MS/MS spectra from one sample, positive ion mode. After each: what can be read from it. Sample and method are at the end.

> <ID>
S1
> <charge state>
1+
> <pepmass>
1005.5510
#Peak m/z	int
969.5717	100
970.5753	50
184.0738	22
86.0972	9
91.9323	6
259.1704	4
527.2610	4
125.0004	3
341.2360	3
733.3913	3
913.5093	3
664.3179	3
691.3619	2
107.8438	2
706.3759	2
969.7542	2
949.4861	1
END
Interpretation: Unknown. It comes off at 6.7 min.

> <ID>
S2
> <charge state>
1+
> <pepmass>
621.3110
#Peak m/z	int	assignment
223.0522	100
621.3120	77	C33H51O7P2+ precursor
509.1866	48	C25H35O7P2+ (C8H16 lost)
57.0708	48	C4H9+
565.2510	38	C29H43O7P2+ (C4H8 lost)
279.1150	37
453.1230	27	C21H27O7P2+ (C12H24 lost)
335.1776	22
241.0622	20	C11H14O4P+
147.1171	19	C11H15+
271.2068	19	C19H27O+
215.1432	15	C15H19O+
442.2613	12
159.0803	12	C11H11O+
433.1541	12	C19H31O7P2+ (C14H20 lost)
91.9334	12
83.0499	11	C5H7O+
510.1891	11
224.0553	10
397.0591	9
175.0162	9	C6H8O4P+
341.2356	9
566.2513	8
297.1259	7	C15H22O4P+
442.7613	6
478.3255	6
184.0739	6
86.0972	4
91.9271	4
205.0419	4
213.1640	4
147.0214	4
243.1743	4
141.0705	3
454.1270	3
143.0859	3
END
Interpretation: C33H51O7P2+; most likely C33H50O7P2 as [M+H]+. No structure assigned. Likely class: Benzene and substituted derivatives. Confidence 0.98. It comes off at 6.8 min.
Structure candidates for C33H50O7P2 [M+H]+, most likely first: CC(C)(C)c1ccc(OP2OCC3(CO2)COP(=O)(Oc2ccc(C(C)(C)C)cc2C(C)(C)C)OC3)c(C(C)(C)C)c1 30%; CC(C)(C)c1ccc(OP2(=O)OCC3(CO2)COP(=O)(c2ccc(C(C)(C)C)cc2C(C)(C)C)OC3)c(C(C)(C)C)c1 (in silico) 3%; something else 67%

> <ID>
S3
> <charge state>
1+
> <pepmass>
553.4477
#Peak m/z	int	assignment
535.4371	100	C33H59O5+ (H2O lost)
111.0446	74	C6H7O2+
69.0708	54	C5H9+
95.0861	46	C7H11+
81.0708	44	C6H9+
129.0552	38	C6H9O3+
83.0864	36	C6H11+
67.0551	34	C5H7+
115.0760	33	C6H11O2+
97.1018	31	C7H13+
93.0704	27	C7H9+
109.1019	24	C8H13+
101.0604	24	C5H9O2+
55.0551	23	C4H7+
517.4246	23
105.0703	23	C8H9+
119.0861	22	C9H11+
341.2361	22	C19H33O5+
91.9319	22
83.0499	22	C5H7O+
161.0811	21	C7H13O4+
393.3015	21	C24H41O4+ (C9H20O2 lost)
143.0706	21	C7H11O3+
121.1017	21	C9H13+
536.4412	18
135.1175	18	C10H15+
391.3563	18
343.2639	18
133.1020	18	C10H13+
107.0861	17	C8H11+
97.0655	16	C6H9O+
104.1075	16
195.0541	9
161.1329	8	C12H17+
57.0707	8	C4H9+
73.0655	8	C4H9O+
END
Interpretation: The ion is best explained as C33H61O6+. It comes off at 6.8 min.

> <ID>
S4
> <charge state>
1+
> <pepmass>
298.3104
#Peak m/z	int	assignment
298.3117	100	C19H40NO+ precursor
57.0708	7	C4H9+
71.0864	6	C5H11+
102.0918	4	C5H12NO+ (C14H28 lost)
85.1020	3	C6H13+
58.0297	3	C2H4NO+
116.1074	3	C6H14NO+ (C13H26 lost)
81.0706	2	C6H9+
69.0706	2	C5H9+
95.0862	2	C7H11+
88.0768	2	C4H10NO+
83.0863	1	C6H11+
67.0550	1	C5H7+
130.1230	1	C7H16NO+ (C12H24 lost)
107.0857	1	C8H11+ (C11H29NO lost)
279.2350	1
97.1019	1	C7H13+
163.1329	1
245.2258	1
END
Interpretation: C19H40NO+; most likely C19H39NO as [M+H]+. No structure assigned. Likely class: Fatty Acyls. Confidence 0.98. It comes off at 6.8 min.
Structure candidates for C19H39NO [M+H]+, most likely first: N-methyloctadecanamide, CCCCCCCCCCCCCCCCCC(=O)NC 49%; nonadecanamide, CCCCCCCCCCCCCCCCCCC(N)=O 7%; something else 44%

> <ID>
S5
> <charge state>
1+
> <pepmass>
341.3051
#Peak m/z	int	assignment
341.3057	100	C21H41O3+ precursor
71.0864	31	C5H11+
57.0708	27	C4H9+
85.1019	18	C6H13+
95.0863	17	C7H11+
81.0707	10	C6H9+
69.0709	9	C5H9+
57.0343	8	C3H5O+
97.1019	8	C7H13+
83.0862	8	C6H11+
67.0552	6	C5H7+
109.1017	5	C8H13+
301.1431	5
123.1172	4	C9H15+
55.0551	2	C4H7+
91.9336	1
285.2798	1	C18H37O2+ (C3H4O lost)
111.1174	1	C8H15+
103.0762	1
85.0656	1
89.0603	1
301.0758	1
299.2576	1
267.2679	1
86.1050	1
214.9021	1
192.1875	1
58.0742	1
61.9680	1
END
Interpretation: The ion is C21H41O3+. Likely class: Glycerolipids. Possibly formed in the source. Confidence 1.00. It comes off at 6.8 min.

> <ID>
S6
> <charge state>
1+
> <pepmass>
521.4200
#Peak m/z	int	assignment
311.2951	100	C20H39O2+
111.0445	40	C6H7O2+
521.4233	39	C32H57O5+ precursor
101.0603	39	C5H9O2+
95.0862	33	C7H11+
503.4099	27	C32H55O4+ (H2O lost)
184.0738	27
69.0707	26	C5H9+
81.0706	26	C6H9+
55.0551	23	C4H7+
67.0551	22	C5H7+
97.1017	21	C7H13+
83.0499	20	C5H7O+
109.1018	19	C8H13+
59.0612	19
129.0550	17	C6H9O3+
93.0706	15	C7H9+
133.1014	9	C10H13+
121.1015	9	C9H13+
57.0708	9	C4H9+
485.4001	9	C32H53O3+ (2 H2O lost)
88.1129	9
83.0862	9	C6H11+
104.1076	9
91.9332	8
91.9283	8
147.0652	8	C6H11O4+
107.0861	8	C8H11+
467.3874	8
504.4169	7
87.0447	7	C4H7O2+
391.3564	7
119.0860	7	C9H11+
86.0973	7
405.3741	6	C27H49O2+ (C5H8O3 lost)
135.1173	6	C10H15+
END
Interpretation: The ion is best explained as C32H57O5+. It comes off at 6.9 min.

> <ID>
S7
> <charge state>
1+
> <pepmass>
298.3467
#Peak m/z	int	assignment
298.3478	100	C20H44N+ precursor
71.0864	27	C5H11+
57.0708	25	C4H9+
85.1020	14	C6H13+
91.9284	8
102.0918	6
91.9345	3
95.0861	3
67.0551	2
83.0861	2	C6H11+
88.0766	2
81.0708	2
255.7977	2
116.1074	1
190.2349	1
58.0297	1
69.0708	1	C5H9+
181.0573	1
107.0861	1
56.9536	1
88.9718	1
59.0614	1
END
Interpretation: The ion is C20H44N+. Likely class: Organonitrogen compounds. Confidence 1.00. It comes off at 6.9 min.

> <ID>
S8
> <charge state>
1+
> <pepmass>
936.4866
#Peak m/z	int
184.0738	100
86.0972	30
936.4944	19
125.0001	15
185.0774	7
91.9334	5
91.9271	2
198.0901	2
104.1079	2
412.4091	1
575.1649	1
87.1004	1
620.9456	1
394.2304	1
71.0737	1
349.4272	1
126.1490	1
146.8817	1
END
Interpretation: No annotation. It comes off at 6.9 min.

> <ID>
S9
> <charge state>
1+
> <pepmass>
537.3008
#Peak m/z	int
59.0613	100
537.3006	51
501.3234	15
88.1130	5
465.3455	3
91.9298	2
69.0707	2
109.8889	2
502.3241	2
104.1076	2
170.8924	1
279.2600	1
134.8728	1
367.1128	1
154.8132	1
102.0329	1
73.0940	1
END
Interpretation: Not annotated. It comes off at 7.1 min.

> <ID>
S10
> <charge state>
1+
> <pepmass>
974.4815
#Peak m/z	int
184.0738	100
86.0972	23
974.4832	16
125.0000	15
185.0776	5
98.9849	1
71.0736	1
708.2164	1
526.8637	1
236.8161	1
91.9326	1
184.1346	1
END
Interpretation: Unassigned. It comes off at 7.1 min.

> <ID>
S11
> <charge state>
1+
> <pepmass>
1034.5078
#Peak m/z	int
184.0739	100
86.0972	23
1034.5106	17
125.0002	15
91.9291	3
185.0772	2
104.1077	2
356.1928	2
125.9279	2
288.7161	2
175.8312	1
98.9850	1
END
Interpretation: No annotation. It comes off at 7.3 min.

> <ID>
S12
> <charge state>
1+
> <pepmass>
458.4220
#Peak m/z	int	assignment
458.4212	100	C27H56NO4+ precursor
174.1493	76	C9H20NO2+
325.3108	34	C21H41O2+ (C6H15NO2 lost)
156.1387	33	C9H18NO+
98.0972	31	C6H12N+
71.0864	13	C5H11+
57.0709	10	C4H9+
85.1020	8	C6H13+
116.1077	8	C6H14NO+
114.0917	7	C6H12NO+
81.0707	6	C6H9+
59.0614	6
326.3125	6
95.0861	5	C7H11+
175.1527	5
59.0499	5	C3H7O+
50.9362	5
109.1018	4	C8H13+
69.0707	4	C5H9+
96.0817	3	C6H10N+
138.1281	3	C9H16N+
97.1018	3
91.9286	3
83.0862	2
129.0551	2
91.9340	2
101.0605	1
50.9337	1
192.1611	1
111.0451	1
241.0871	1
58.0660	1
120.0810	1
67.0552	1
157.1423	1
174.1717	1
END
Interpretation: The ion is C27H56NO4+. Confidence 0.97. It comes off at 7.3 min.

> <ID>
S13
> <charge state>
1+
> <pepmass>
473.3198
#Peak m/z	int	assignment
361.1932	100	C21H30O3P+ (C8H16 lost)
305.1308	63	C17H22O3P+ (C12H24 lost)
249.0680	50	C13H14O3P+
417.2565	40	C25H38O3P+ (C4H8 lost)
473.3179	37	C29H46O3P+ precursor
59.0613	33
91.9304	23
413.2660	13
57.0708	13	C4H9+
362.1974	12
88.1128	11
418.2585	6
250.0722	5
306.1334	4
463.2716	3
306.2430	3
396.6980	3
75.0991	2
END
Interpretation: C29H46O3P+; most likely C29H45O3P as [M+H]+. No structure assigned. Confidence 0.91. It comes off at 7.3 min.
Structure candidates for C29H45O3P [M+H]+, most likely first: CC(C)(C)c1ccc(OP(C)(=O)Oc2ccc(C(C)(C)C)cc2C(C)(C)C)c(C(C)(C)C)c1 25%; bis(2,4-ditert-butylphenyl) methyl phosphite, COP(Oc1ccc(C(C)(C)C)cc1C(C)(C)C)Oc1ccc(C(C)(C)C)cc1C(C)(C)C 14%; Cc1cc(C(C)(C)C)c(OP(O)Oc2ccc(C(C)(C)C)cc2C(C)(C)C)c(C(C)(C)C)c1 11%; something else 50%

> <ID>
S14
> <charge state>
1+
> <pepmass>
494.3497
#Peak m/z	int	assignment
105.0341	100	C7H5O+
305.1749	53	C18H25O4+ (C10H23NO2 lost)
333.2055	52
355.2841	42	C21H39O4+ (C7H9NO2 lost)
102.1280	35
59.0613	34
57.0708	32	C4H9+
127.1122	27	C8H15O+
71.0863	22	C5H11+
88.1129	20
103.1316	17
91.9299	10
95.0863	9	C7H11+
85.1020	8	C6H13+
89.0606	8
73.0293	7	C3H5O2+
356.2882	7
155.1434	7	C10H19O+
97.1018	5	C7H13+
113.1259	5
69.0708	5	C5H9+
489.7475	5
226.8864	4
60.0819	4
107.0940	4
END
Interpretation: The ion is C28H48NO6+. Likely class: Glycerolipids. Confidence 0.97. It comes off at 7.3 min.

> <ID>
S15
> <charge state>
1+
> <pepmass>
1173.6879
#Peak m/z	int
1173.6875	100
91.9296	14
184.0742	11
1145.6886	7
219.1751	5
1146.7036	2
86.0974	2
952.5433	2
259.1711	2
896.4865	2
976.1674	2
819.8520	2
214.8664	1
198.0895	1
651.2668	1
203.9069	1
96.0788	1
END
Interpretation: No confident match or formula. It comes off at 7.5 min.

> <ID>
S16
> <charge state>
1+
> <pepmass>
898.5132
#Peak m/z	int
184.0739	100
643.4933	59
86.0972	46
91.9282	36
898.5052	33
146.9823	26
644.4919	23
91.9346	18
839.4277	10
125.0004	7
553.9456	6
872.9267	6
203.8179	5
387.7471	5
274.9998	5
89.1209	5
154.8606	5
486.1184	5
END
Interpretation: No annotation. It comes off at 7.6 min.

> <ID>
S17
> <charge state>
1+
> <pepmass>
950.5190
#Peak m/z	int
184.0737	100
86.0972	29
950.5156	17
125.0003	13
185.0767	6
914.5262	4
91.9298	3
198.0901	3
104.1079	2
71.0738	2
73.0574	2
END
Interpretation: No confident match or formula. It comes off at 7.6 min.

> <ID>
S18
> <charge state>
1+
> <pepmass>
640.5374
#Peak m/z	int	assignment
89.0604	100
88.1128	63
133.0862	45
91.9288	37
71.0865	37	C5H11+
623.5093	32	C34H71O9+ (NH3 lost)
59.0612	31
177.1122	28
57.0708	22	C4H9+
85.1021	20	C6H13+
640.5352	20	C34H74NO9+ precursor
91.9351	12
385.3660	8
492.3281	7
83.0861	6	C6H11+
570.5537	6
341.3432	6	C22H45O2+
371.2297	6	C16H35O9+
357.0639	5
119.9995	5
146.0999	5
145.0474	5
95.0950	4
82.0860	4
51.9015	4
END
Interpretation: The ion is C34H74NO9+. Likely class: Organooxygen compounds. Confidence 0.99. It comes off at 7.6 min.

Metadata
Organism: Homo sapiens
MS platform: Q-Exactive
Preparation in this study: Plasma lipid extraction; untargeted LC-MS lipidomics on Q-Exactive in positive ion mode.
Method: positive mode LC-MS, Q-Exactive
Material: plasma
Clinical group: early-stage lung cancer
Dataset: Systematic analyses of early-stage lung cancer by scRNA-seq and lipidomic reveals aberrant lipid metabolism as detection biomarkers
